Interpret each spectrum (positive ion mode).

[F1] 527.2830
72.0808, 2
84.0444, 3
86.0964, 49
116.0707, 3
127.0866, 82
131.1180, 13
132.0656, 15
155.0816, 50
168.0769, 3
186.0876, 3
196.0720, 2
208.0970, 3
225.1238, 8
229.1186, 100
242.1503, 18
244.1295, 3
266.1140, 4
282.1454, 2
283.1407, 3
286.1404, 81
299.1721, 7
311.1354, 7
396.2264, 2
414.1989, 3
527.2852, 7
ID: Likely formula C23H38N6O8 ([M+H]+, ion C23H39N6O8+). Likely class: Polypeptides. Confidence 0.93. Elutes at 2.0 min.
Assigned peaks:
  86.0964 C5H12N+
  127.0866 C6H11N2O+
  131.1180 C6H15N2O+
  132.0656 C5H10NO3+
  155.0816 C7H11N2O2+
  225.1238 C11H17N2O3+
  229.1186 C10H17N2O4+
  242.1503 C11H20N3O3+
  286.1404 C12H20N3O5+
  299.1721 C13H23N4O4+
  311.1354 C13H19N4O5+
  527.2852 C23H39N6O8+ precursor
Possible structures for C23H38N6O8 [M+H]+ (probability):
  CC(C)CC(NC(=O)CN)C(=O)NC(C)C(=O)NCC(=O)N1CCCC1C(=O)N1C(O)CCC1C(=O)O, p=9%
  CC(C)CC(NC(=O)CN)C(=O)NC(C)C(=O)NCC(=O)N1CCCC1C(=O)N1CC(O)CC1C(=O)O (in silico), p=5%
  not listed, p=86%

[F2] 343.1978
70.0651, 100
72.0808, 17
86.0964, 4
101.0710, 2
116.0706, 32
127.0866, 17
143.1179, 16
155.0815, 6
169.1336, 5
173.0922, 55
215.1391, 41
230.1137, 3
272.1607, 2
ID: Likely formula C15H26N4O5 ([M+H]+, ion C15H27N4O5+). Likely class: Polypeptides. Confidence 0.99. Elutes at 2.1 min.
Assigned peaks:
  70.0651 C4H8N+
  72.0808 C4H10N+
  116.0706 C5H10NO2+
  127.0866 C6H11N2O+
  143.1179 C7H15N2O+
  155.0815 C7H11N2O2+
  169.1336 C9H17N2O+
  173.0922 C7H13N2O3+
  215.1391 C10H19N2O3+

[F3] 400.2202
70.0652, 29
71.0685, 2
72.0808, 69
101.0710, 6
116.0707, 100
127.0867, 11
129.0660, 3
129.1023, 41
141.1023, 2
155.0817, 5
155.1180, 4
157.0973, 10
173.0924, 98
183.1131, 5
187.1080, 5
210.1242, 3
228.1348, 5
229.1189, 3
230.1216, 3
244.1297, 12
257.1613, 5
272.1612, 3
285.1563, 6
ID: Likely formula C17H29N5O6 ([M+H]+, ion C17H30N5O6+). Likely class: Polypeptides. Confidence 0.93. Elutes at 2.1 min.
Assigned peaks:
  70.0652 C4H8N+
  72.0808 C4H10N+
  101.0710 C4H9N2O+
  116.0707 C5H10NO2+
  127.0867 C6H11N2O+
  129.1023 C6H13N2O+
  155.0817 C7H11N2O2+
  157.0973 C7H13N2O2+
  173.0924 C7H13N2O3+
  183.1131 C9H15N2O2+
  187.1080 C8H15N2O3+
  228.1348 C10H18N3O3+
  244.1297 C10H18N3O4+
  257.1613 C11H21N4O3+
  285.1563 C12H21N4O4+

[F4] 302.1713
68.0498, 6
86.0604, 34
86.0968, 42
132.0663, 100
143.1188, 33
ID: Likely formula C13H23N3O5 ([M+H]+, ion C13H24N3O5+). Likely class: Carboxylic acids and derivatives. Confidence 1.00. Elutes at 2.1 min.
Assigned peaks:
  68.0498 C4H6N+
  86.0604 C4H8NO+
  86.0968 C5H12N+
  132.0663 C5H10NO3+
  143.1188 C7H15N2O+
Possible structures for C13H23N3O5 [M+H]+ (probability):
  CC(C)CC(NC(=O)CN)C(=O)N1CC(O)CC1C(=O)O, p=27%
  CCC(C)C(NC(=O)CN)C(=O)N1CC(O)CC1C(=O)O (in silico), p=6%
  not listed, p=67%

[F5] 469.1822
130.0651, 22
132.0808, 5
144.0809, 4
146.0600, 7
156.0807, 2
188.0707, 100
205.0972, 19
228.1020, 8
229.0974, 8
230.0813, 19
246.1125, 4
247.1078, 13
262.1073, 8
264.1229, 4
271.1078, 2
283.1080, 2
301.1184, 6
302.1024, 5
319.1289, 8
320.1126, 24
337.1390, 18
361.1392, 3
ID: Likely formula C21H28N2O10 ([M+H]+, ion C21H29N2O10+). Confidence 0.99. Elutes at 2.1 min.
Assigned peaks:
  130.0651 C9H8N+
  132.0808 C9H10N+
  146.0600 C9H8NO+
  188.0707 C11H10NO2+
  205.0972 C11H13N2O2+
  228.1020 C14H14NO2+
  229.0974 C13H13N2O2+
  230.0813 C13H12NO3+
  247.1078 C13H15N2O3+
  262.1073 C14H16NO4+
  301.1184 C16H17N2O4+
  302.1024 C16H16NO5+
  319.1289 C16H19N2O5+
  320.1126 C16H18NO6+
  337.1390 C16H21N2O6+

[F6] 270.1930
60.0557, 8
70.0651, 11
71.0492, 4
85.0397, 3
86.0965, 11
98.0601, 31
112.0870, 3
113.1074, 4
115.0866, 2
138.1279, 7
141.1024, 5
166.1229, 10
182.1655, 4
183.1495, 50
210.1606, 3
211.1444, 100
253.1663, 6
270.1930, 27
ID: Likely formula C12H23N5O2 ([M+H]+, ion C12H24N5O2+). Likely class: Carboxylic acids and derivatives. Confidence 1.00. Elutes at 2.1 min.
Assigned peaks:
  70.0651 C4H8N+
  71.0492 C4H7O+
  86.0965 C5H12N+
  98.0601 C5H8NO+
  138.1279 C9H16N+
  141.1024 C7H13N2O+
  166.1229 C10H16NO+
  183.1495 C10H19N2O+ (loss of C2H5N3O)
  211.1444 C11H19N2O2+ (loss of CH5N3)
  253.1663 C12H21N4O2+ (loss of NH3)
  270.1930 C12H24N5O2+ precursor
Possible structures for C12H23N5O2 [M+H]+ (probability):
  cyclo(L-Leu-Arg), CC(C)CC1NC(=O)C(CCCNC(=N)N)NC1=O, p=44%
  CCC(C)C1NC(=O)C(CCCNC(=N)N)NC1=O (in silico), p=7%
  not listed, p=49%

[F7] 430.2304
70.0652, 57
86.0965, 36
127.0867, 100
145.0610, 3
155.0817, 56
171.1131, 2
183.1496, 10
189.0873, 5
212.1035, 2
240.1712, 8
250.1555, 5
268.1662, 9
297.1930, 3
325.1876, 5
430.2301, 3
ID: Likely formula C18H31N5O7 ([M+H]+, ion C18H32N5O7+). Likely class: Polypeptides. Confidence 0.96. Elutes at 2.2 min.
Assigned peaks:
  70.0652 C4H8N+
  86.0965 C5H12N+
  127.0867 C6H11N2O+
  155.0817 C7H11N2O2+
  183.1496 C10H19N2O+
  189.0873 C7H13N2O4+
  240.1712 C12H22N3O2+
  250.1555 C13H20N3O2+
  268.1662 C13H22N3O3+
  325.1876 C15H25N4O4+
  430.2301 C18H32N5O7+ precursor
Possible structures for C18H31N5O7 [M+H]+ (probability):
  CC(C)CC(NC(=O)C1CCCN1C(=O)CN)C(=O)NCC(=O)NC(CO)C(=O)O, p=20%
  CCC(C)C(NC(=O)C1CCCN1C(=O)CN)C(=O)NCC(=O)NC(CO)C(=O)O, p=6%
  not listed, p=74%

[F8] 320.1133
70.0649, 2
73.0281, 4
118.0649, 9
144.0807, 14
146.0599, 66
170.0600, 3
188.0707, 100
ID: Best ion formula, uncertain: C16H18NO6+. Confidence 0.65. Elutes at 2.2 min.
Assigned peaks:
  73.0281 C3H5O2+
  118.0649 C8H8N+
  144.0807 C10H10N+
  146.0599 C9H8NO+
  188.0707 C11H10NO2+

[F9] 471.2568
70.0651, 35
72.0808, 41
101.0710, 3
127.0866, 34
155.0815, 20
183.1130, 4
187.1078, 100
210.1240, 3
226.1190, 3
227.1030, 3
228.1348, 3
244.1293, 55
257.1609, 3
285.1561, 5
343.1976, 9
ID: Likely formula C20H34N6O7 ([M+H]+, ion C20H35N6O7+). Likely class: Polypeptides. Confidence 0.91. Elutes at 2.2 min.
Assigned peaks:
  70.0651 C4H8N+
  72.0808 C4H10N+
  127.0866 C6H11N2O+
  155.0815 C7H11N2O2+
  187.1078 C8H15N2O3+
  244.1293 C10H18N3O4+
  285.1561 C12H21N4O4+
  343.1976 C15H27N4O5+

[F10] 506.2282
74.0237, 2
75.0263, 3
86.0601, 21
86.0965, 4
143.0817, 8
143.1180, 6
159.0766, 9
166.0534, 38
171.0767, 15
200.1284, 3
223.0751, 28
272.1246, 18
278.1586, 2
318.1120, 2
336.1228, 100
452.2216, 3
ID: Likely formula C20H35N5O8S ([M+H]+, ion C20H36N5O8S+). Confidence 0.99. Elutes at 2.2 min.
Assigned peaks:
  86.0601 C4H8NO+
  143.0817 C6H11N2O2+
  143.1180 C7H15N2O+
  159.0766 C6H11N2O3+
  166.0534 C5H12NO3S+
  171.0767 C7H11N2O3+
  272.1246 C11H18N3O5+
  336.1228 C12H22N3O6S+

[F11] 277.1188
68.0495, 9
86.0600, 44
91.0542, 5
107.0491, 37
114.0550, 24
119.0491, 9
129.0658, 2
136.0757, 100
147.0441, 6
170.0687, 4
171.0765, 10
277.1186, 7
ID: Composition C14H17N2O4+; not identified further. Likely class: Carboxylic acids and derivatives. Confidence 0.98. Elutes at 2.2 min.
Assigned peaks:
  68.0495 C4H6N+
  86.0600 C4H8NO+
  91.0542 C7H7+
  107.0491 C7H7O+
  114.0550 C5H8NO2+
  119.0491 C8H7O+
  136.0757 C8H10NO+
  147.0441 C9H7O2+
  171.0765 C7H11N2O3+
  277.1186 C14H17N2O4+ precursor

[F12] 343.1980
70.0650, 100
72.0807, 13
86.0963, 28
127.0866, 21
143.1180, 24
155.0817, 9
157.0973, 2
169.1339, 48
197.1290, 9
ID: Likely formula C15H26N4O5 ([M+H]+, ion C15H27N4O5+). Likely class: Polypeptides. Confidence 0.98. Elutes at 2.2 min.
Assigned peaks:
  70.0650 C4H8N+
  72.0807 C4H10N+
  86.0963 C5H12N+
  127.0866 C6H11N2O+
  143.1180 C7H15N2O+
  155.0817 C7H11N2O2+
  169.1339 C9H17N2O+
  197.1290 C10H17N2O2+
Possible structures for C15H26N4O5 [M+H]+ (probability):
  CC(NC(=O)CNC(=O)C(NC(=O)C1CCCN1)C(C)C)C(=O)O (in silico), p=19%
  not listed, p=81%

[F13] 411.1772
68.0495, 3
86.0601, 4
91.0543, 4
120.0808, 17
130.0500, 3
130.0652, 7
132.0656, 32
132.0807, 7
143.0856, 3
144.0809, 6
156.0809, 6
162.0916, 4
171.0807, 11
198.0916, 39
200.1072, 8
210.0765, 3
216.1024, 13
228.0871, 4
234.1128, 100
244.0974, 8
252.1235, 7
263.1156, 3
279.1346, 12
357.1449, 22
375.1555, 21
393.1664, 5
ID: Likely formula C19H26N2O8 ([M+H]+, ion C19H27N2O8+). Confidence 0.96. Elutes at 2.2 min.
Assigned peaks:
  86.0601 C4H8NO+
  91.0543 C7H7+
  120.0808 C8H10N+
  130.0652 C9H8N+
  132.0656 C5H10NO3+
  132.0807 C9H10N+
  144.0809 C10H10N+
  156.0809 C11H10N+
  162.0916 C10H12NO+
  171.0807 C12H11O+
  198.0916 C13H12NO+
  200.1072 C13H14NO+
  216.1024 C13H14NO2+
  228.0871 C10H14NO5+
  234.1128 C13H16NO3+
  244.0974 C14H14NO3+
  252.1235 C13H18NO4+
  279.1346 C14H19N2O4+
  357.1449 C19H21N2O5+ (loss of 3 H2O)
  375.1555 C19H23N2O6+ (loss of 2 H2O)
  393.1664 C19H25N2O7+ (loss of H2O)

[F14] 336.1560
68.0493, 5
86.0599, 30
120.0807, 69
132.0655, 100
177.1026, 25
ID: Likely formula C16H21N3O5 ([M+H]+, ion C16H22N3O5+). Likely class: Carboxylic acids and derivatives. Confidence 1.00. Elutes at 2.2 min.
Assigned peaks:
  68.0493 C4H6N+
  86.0599 C4H8NO+
  120.0807 C8H10N+
  132.0655 C5H10NO3+
  177.1026 C10H13N2O+
Possible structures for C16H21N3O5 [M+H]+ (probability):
  NCC(=O)NC(Cc1ccccc1)C(=O)N1CC(O)CC1C(=O)O (in silico), p=13%
  NC(Cc1ccccc1)C(=O)NCC(=O)N1CC(O)CC1C(=O)O (in silico), p=8%
  not listed, p=79%

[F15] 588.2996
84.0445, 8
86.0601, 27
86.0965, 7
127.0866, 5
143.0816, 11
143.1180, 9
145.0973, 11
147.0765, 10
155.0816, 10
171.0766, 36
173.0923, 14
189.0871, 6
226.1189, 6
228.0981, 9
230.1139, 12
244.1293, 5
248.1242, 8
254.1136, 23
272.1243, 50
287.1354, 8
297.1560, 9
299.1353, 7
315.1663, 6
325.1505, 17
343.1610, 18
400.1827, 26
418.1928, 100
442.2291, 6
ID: Likely formula C24H41N7O10 ([M+H]+, ion C24H42N7O10+). Likely class: Polypeptides. Confidence 0.99. Elutes at 2.2 min.
Assigned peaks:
  84.0445 C4H6NO+
  86.0601 C4H8NO+
  86.0965 C5H12N+
  127.0866 C6H11N2O+
  143.0816 C6H11N2O2+
  143.1180 C7H15N2O+
  145.0973 C6H13N2O2+
  147.0765 C5H11N2O3+
  155.0816 C7H11N2O2+
  171.0766 C7H11N2O3+
  173.0923 C7H13N2O3+
  189.0871 C7H13N2O4+
  226.1189 C10H16N3O3+
  228.0981 C9H14N3O4+
  230.1139 C9H16N3O4+
  244.1293 C10H18N3O4+
  248.1242 C9H18N3O5+
  254.1136 C11H16N3O4+
  272.1243 C11H18N3O5+
  287.1354 C11H19N4O5+
  297.1560 C13H21N4O4+
  299.1353 C12H19N4O5+
  400.1827 C16H26N5O7+
  418.1928 C16H28N5O8+
  442.2291 C19H32N5O7+

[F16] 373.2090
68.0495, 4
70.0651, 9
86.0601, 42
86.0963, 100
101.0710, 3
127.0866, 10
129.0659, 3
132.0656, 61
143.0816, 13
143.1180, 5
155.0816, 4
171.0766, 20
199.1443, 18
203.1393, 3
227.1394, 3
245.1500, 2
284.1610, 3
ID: Likely formula C16H28N4O6 ([M+H]+, ion C16H29N4O6+). Confidence 0.96. Elutes at 2.2 min.
Assigned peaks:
  68.0495 C4H6N+
  70.0651 C4H8N+
  86.0601 C4H8NO+
  86.0963 C5H12N+
  127.0866 C6H11N2O+
  132.0656 C5H10NO3+
  143.0816 C6H11N2O2+
  143.1180 C7H15N2O+
  155.0816 C7H11N2O2+
  171.0766 C7H11N2O3+
  199.1443 C10H19N2O2+
Possible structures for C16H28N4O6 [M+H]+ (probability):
  CC(C)CC(NC(=O)CNC(=O)C(C)N)C(=O)N1CC(O)CC1C(=O)O (in silico), p=18%
  not listed, p=82%

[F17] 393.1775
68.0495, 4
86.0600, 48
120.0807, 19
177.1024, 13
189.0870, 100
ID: Likely formula C18H24N4O6 ([M+H]+, ion C18H25N4O6+). Likely class: Carboxylic acids and derivatives. Confidence 1.00. Elutes at 2.3 min.
Assigned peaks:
  86.0600 C4H8NO+
  120.0807 C8H10N+
  177.1024 C10H13N2O+
  189.0870 C7H13N2O4+
Possible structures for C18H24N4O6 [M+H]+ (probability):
  NC(Cc1ccccc1)C(=O)NCC(=O)N1CC(O)CC1C(=O)NCC(=O)O (in silico), p=19%
  NCC(=O)NC(Cc1ccccc1)C(=O)N1CC(O)CC1C(=O)NCC(=O)O (in silico), p=3%
  not listed, p=78%

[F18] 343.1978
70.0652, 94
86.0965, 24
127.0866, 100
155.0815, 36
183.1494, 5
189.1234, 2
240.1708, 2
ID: Likely formula C15H26N4O5 ([M+H]+, ion C15H27N4O5+). Likely class: Polypeptides. Confidence 0.99. Elutes at 2.3 min.
Assigned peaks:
  70.0652 C4H8N+
  86.0965 C5H12N+
  127.0866 C6H11N2O+
  155.0815 C7H11N2O2+
  183.1494 C10H19N2O+

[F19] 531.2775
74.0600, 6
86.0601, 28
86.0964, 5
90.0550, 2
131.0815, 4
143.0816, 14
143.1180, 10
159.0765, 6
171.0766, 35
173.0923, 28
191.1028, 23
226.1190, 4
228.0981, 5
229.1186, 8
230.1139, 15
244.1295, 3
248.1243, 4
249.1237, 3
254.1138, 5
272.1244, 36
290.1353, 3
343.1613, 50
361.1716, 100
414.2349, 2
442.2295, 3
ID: Likely formula C22H38N6O9 ([M+H]+, ion C22H39N6O9+). Confidence 0.96. Elutes at 2.3 min.
Assigned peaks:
  74.0600 C3H8NO+
  86.0601 C4H8NO+
  86.0964 C5H12N+
  143.0816 C6H11N2O2+
  143.1180 C7H15N2O+
  159.0765 C6H11N2O3+
  171.0766 C7H11N2O3+
  173.0923 C7H13N2O3+
  191.1028 C7H15N2O4+
  226.1190 C10H16N3O3+
  228.0981 C9H14N3O4+
  229.1186 C10H17N2O4+
  230.1139 C9H16N3O4+
  248.1243 C9H18N3O5+
  254.1138 C11H16N3O4+
  272.1244 C11H18N3O5+
  343.1613 C14H23N4O6+
  361.1716 C14H25N4O7+

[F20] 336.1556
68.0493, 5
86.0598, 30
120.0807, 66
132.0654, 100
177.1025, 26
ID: Likely formula C16H21N3O5 ([M+H]+, ion C16H22N3O5+). Likely class: Carboxylic acids and derivatives. Confidence 0.96. Elutes at 2.3 min.
Assigned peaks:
  68.0493 C4H6N+
  86.0598 C4H8NO+
  120.0807 C8H10N+
  132.0654 C5H10NO3+
  177.1025 C10H13N2O+
Possible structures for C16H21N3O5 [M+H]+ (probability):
  NC(Cc1ccccc1)C(=O)NCC(=O)N1CC(O)CC1C(=O)O (in silico), p=21%
  not listed, p=79%

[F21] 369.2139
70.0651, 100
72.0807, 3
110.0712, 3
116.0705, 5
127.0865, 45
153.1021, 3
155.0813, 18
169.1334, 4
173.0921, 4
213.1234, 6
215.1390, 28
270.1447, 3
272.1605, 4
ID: Likely formula C17H28N4O5 ([M+H]+, ion C17H29N4O5+). Likely class: Polypeptides. Confidence 0.98. Elutes at 2.3 min.
Assigned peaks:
  70.0651 C4H8N+
  116.0705 C5H10NO2+
  127.0865 C6H11N2O+
  155.0813 C7H11N2O2+
  169.1334 C9H17N2O+
  213.1234 C10H17N2O3+
  215.1390 C10H19N2O3+
  272.1605 C12H22N3O4+ (loss of C5H7NO)
Possible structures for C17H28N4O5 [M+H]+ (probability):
  CC(C)C(NC(=O)C1CCCN1C(=O)C1CCCN1C(=O)CN)C(=O)O (in silico), p=22%
  not listed, p=78%

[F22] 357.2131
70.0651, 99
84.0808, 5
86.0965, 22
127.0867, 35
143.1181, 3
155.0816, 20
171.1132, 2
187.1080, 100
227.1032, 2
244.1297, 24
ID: Likely formula C16H28N4O5 ([M+H]+, ion C16H29N4O5+). Likely class: Polypeptides. Confidence 1.00. Elutes at 2.3 min.
Assigned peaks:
  70.0651 C4H8N+
  84.0808 C5H10N+
  86.0965 C5H12N+
  127.0867 C6H11N2O+
  155.0816 C7H11N2O2+
  187.1080 C8H15N2O3+
  244.1297 C10H18N3O4+
Possible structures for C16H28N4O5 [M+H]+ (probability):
  CCC(C)C(N)C(=O)NCC(=O)N1CCCC1C(=O)NC(C)C(=O)O (in silico), p=20%
  not listed, p=80%

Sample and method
Sample origin: Burkholderia
Acquired on: Orbitrap ID-X
Study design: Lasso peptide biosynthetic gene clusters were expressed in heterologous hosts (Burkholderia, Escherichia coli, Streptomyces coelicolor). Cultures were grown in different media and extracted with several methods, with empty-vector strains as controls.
Method: Orbitrap ID-X LC-MS/MS
Extract: butanol
Medium: 2S4G
Project: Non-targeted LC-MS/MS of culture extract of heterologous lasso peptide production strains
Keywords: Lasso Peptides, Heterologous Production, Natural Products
